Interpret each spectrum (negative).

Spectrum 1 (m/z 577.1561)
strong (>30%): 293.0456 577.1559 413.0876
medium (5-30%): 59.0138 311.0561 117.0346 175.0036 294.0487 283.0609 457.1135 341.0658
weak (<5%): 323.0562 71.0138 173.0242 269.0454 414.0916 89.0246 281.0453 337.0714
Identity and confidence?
Peaks explained: 413.0876 C21H17O9-, 293.0456 C17H9O5-, 59.0138 C2H3O2-. [M-H]- of C27H30O14: Vitexin-2''-O-rhamnoside, CC1OC(OC2C(c3c(O)cc(O)c4c(=O)cc(-c5ccc(O)cc5)oc34)OC(CO)C(O)C2O)C(O)C(O)C1O, or an isomer much like it. Energy setting: 27.5.
Possible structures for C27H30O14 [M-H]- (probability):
Vitexin-2''-O-rhamnoside, CC1OC(OC2C(c3c(O)cc(O)c4c(=O)cc(-c5ccc(O)cc5)oc34)OC(CO)C(O)C2O)C(O)C(O)C1O (0.49)
CC1OC(Oc2ccccc2-c2cc(=O)c3c(O)cc(O)c(C4OC(CO)C(O)C(O)C4O)c3o2)C(O)C(O)C1O (0.03)
none of these (0.48)

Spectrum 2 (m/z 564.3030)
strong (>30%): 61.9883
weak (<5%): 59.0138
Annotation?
Level 4: C26H46NO12-. Energy setting: 27.5.

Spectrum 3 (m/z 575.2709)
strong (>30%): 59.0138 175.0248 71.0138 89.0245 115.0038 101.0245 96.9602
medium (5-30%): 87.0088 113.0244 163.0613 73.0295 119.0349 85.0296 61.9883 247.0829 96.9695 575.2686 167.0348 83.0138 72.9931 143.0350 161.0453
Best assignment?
Fragment formulas: 175.0248 C6H7O6-, 115.0038 C4H3O4-, 101.0245 C4H5O3-, 89.0245 C3H5O3-, 71.0138 C3H3O2-, 59.0138 C2H3O2-. The ion is C27H43O13-. Energy setting: 27.5.

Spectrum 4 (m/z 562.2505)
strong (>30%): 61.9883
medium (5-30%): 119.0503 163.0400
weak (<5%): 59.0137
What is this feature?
Assigned ions: 163.0400 C9H7O3-, 119.0503 C8H7O-. Level 4: C25H40NO13-. Energy setting: 27.5.

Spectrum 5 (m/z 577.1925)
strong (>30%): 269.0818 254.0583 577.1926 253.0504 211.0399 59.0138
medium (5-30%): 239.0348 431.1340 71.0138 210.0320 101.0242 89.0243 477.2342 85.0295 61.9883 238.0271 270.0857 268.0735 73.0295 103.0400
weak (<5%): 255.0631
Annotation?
Assigned ions: 269.0818 C16H13O4-, 253.0504 C15H9O4-, 211.0399 C13H7O3-, 59.0138 C2H3O2-. C28H33O13-; most likely C28H34O13 as [M-H]-. No structure assigned. Energy setting: 27.5.

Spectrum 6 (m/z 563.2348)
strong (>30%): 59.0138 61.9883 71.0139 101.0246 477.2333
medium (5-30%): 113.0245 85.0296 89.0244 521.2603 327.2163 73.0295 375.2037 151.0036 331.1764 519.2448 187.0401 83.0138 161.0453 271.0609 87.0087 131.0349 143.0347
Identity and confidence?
Peaks explained: 113.0245 C5H5O3-, 101.0246 C4H5O3-, 71.0139 C3H3O2-, 59.0138 C2H3O2-. The ion is C25H39O14-. Energy setting: 27.5.

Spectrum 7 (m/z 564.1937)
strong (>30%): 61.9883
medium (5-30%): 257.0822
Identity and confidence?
Level 4: C23H34NO15-. Energy setting: 27.5.

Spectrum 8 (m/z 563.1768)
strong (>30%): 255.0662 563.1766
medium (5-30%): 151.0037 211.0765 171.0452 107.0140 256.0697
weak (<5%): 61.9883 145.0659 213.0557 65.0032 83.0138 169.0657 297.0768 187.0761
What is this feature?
Main product ions: 255.0662 C15H11O4-, 211.0765 C14H11O2-, 171.0452 C11H7O2-, 145.0659 C10H9O-. C27H31O13-; most likely C27H32O13 as [M-H]-. No structure assigned. Class: Flavonoids. Energy setting: 27.5.
Possible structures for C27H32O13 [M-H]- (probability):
Pinocembrin 7-rhamnosylglucoside, CC1OC(OC2C(Oc3cc(O)c4c(c3)OC(c3ccccc3)CC4=O)OC(CO)C(O)C2O)C(O)C(O)C1O (0.30)
CC1OC(Oc2cc(O)c3c(c2)OC(c2ccccc2)CC3=O)C(OC2OC(CO)C(O)C(O)C2O)C(O)C1O (in silico) (0.04)
CC1OC(OCC2OC(Oc3cc(O)c4c(c3)OC(c3ccccc3)CC4=O)C(O)C(O)C2O)C(O)C(O)C1O (0.03)
none of these (0.63)

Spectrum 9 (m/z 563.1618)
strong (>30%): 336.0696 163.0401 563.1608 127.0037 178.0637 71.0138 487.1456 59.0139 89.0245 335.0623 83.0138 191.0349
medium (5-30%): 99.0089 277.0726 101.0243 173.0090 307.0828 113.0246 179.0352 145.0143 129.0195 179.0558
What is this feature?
Fragment formulas: 163.0401 C9H7O3-, 127.0037 C5H3O4-. The ion is C23H31O16-. Energy setting: 27.5.

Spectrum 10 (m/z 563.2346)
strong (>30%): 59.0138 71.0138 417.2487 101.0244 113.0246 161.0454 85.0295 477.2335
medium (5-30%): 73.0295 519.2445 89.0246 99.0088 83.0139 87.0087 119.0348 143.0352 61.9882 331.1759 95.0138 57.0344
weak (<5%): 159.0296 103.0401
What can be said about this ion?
Main product ions: 161.0454 C6H9O5-, 113.0246 C5H5O3-, 101.0244 C4H5O3-, 85.0295 C4H5O2-, 71.0138 C3H3O2-, 59.0138 C2H3O2-. C25H39O14-; most likely C25H40O14 as [M-H]-. No structure assigned. Energy setting: 27.5.

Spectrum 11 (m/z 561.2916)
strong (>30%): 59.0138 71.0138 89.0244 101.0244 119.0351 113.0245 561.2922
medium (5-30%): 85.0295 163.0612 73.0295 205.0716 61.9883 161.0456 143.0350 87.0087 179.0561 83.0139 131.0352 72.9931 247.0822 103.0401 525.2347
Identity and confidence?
Assigned ions: 119.0351 C4H7O4-, 113.0245 C5H5O3-, 101.0244 C4H5O3-, 89.0244 C3H5O3-, 71.0138 C3H3O2-, 59.0138 C2H3O2-. The ion is C27H45O12-. Energy setting: 27.5.

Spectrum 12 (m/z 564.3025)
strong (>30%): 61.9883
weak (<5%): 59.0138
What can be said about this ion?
Formula only (level 4): ion C26H46NO12-; adduct uncertain. Energy setting: 27.5.

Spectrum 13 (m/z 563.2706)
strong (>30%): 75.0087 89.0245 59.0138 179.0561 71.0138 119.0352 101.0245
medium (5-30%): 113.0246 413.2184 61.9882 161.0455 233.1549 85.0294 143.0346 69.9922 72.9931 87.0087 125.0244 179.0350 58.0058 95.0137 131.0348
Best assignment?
Fragment formulas: 89.0245 C3H5O3-, 75.0087 C2H3O3-, 59.0138 C2H3O2-. Ion formula probably C26H43O13-. Energy setting: 27.5.

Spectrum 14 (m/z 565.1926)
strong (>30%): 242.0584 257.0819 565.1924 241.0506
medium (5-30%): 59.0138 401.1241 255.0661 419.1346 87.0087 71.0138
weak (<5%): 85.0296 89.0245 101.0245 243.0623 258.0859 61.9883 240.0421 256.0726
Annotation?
Peaks explained: 419.1346 C21H23O9-, 401.1241 C21H21O8-, 257.0819 C15H13O4-, 255.0661 C15H11O4-, 241.0506 C14H9O4-, 59.0138 C2H3O2-. C27H33O13-; most likely C27H34O13 as [M-H]-. No structure assigned. Energy setting: 27.5.

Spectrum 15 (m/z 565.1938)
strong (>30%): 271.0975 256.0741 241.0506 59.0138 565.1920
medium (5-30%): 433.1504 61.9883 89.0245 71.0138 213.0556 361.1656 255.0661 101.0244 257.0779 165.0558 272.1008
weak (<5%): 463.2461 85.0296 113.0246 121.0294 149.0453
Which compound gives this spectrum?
Main product ions: 271.0975 C16H15O4-, 241.0506 C14H9O4-. The ion is C27H33O13-. Energy setting: 27.5.

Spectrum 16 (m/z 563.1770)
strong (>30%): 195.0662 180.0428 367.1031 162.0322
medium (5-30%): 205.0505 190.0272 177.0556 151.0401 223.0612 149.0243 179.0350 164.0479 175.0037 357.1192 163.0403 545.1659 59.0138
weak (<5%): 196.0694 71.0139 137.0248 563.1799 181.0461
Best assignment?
Main product ions: 205.0505 C11H9O4-, 195.0662 C10H11O4-, 177.0556 C10H9O3-. The ion is C27H31O13-. Energy setting: 27.5.

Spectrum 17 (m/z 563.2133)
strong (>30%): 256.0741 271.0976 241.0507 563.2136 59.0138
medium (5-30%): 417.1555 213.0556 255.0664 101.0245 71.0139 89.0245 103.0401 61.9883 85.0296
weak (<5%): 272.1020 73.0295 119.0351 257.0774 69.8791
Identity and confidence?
Peaks explained: 271.0976 C16H15O4-, 241.0507 C14H9O4-. C28H35O12-; most likely C28H36O12 as [M-H]-. No structure assigned. Energy setting: 27.5.

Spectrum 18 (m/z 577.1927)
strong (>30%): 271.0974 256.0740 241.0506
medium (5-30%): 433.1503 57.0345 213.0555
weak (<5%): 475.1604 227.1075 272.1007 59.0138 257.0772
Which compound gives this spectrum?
Main product ions: 433.1503 C22H25O9-, 271.0974 C16H15O4-, 241.0506 C14H9O4-, 57.0345 C3H5O-. C28H33O13-; most likely C28H34O13 as [M-H]-. No structure assigned. Energy setting: 27.5.

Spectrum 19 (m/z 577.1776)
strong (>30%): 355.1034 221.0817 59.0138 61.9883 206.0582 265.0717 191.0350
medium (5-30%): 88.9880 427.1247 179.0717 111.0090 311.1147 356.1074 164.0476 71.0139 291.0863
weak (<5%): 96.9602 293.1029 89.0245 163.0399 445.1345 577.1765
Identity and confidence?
Assigned ions: 355.1034 C16H19O9-, 265.0717 C13H13O6-, 221.0817 C12H13O4-, 191.0350 C10H7O4-, 88.9880 C2HO4-, 59.0138 C2H3O2-. The ion is C24H33O16-. Energy setting: 27.5.

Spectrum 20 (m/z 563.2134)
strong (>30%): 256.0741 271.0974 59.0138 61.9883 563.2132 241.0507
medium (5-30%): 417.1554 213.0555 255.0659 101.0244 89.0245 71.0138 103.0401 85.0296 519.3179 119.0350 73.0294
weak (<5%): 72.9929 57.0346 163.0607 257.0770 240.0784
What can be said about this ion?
Peaks explained: 417.1554 C22H25O8-, 271.0974 C16H15O4-, 241.0507 C14H9O4-, 213.0555 C13H9O3-, 101.0244 C4H5O3-, 59.0138 C2H3O2-. The ion is C28H35O12-. Energy setting: 27.5.

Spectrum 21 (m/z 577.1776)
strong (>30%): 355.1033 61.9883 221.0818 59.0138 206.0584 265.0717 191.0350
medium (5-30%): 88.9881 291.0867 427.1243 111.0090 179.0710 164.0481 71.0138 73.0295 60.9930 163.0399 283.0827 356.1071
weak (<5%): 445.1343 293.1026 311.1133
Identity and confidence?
The ion is C24H33O16-. Energy setting: 27.5.

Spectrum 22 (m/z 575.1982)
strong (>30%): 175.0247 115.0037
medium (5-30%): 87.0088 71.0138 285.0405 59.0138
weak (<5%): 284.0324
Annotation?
Fragments: 175.0247 C6H7O6-, 115.0037 C4H3O4-, 87.0088 C3H3O3-. Ion formula probably C25H35O15-. Energy setting: 27.5.

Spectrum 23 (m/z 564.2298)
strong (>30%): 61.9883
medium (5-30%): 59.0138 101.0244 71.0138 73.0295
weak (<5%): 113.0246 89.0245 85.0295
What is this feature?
Fragments: 101.0244 C4H5O3-, 73.0295 C3H5O2-, 71.0138 C3H3O2-, 59.0138 C2H3O2-. Formula only (level 4): ion C24H38NO14-; adduct uncertain. Energy setting: 27.5.

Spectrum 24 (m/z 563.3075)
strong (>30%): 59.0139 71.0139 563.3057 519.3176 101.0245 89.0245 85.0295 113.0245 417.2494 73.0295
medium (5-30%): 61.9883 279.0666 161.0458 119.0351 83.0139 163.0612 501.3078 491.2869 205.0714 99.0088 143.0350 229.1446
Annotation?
Main product ions: 71.0139 C3H3O2-, 59.0139 C2H3O2-. The ion is C27H47O12-. Energy setting: 27.5.

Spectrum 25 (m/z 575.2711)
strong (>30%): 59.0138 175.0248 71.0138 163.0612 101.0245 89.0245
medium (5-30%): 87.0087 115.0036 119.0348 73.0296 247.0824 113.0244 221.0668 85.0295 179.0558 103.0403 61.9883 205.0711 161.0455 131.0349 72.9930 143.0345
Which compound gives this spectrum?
Main product ions: 175.0248 C6H7O6-, 163.0612 C6H11O5-, 101.0245 C4H5O3-, 89.0245 C3H5O3-, 71.0138 C3H3O2-, 59.0138 C2H3O2-. The ion is C27H43O13-. Energy setting: 27.5.

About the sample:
Source given for the study: Arundina graminifolia
Mass spectrometer: Q Exactive
Dataset: Reference metabolome of Arundina graminifolia, several tissues, redundant spectra removed
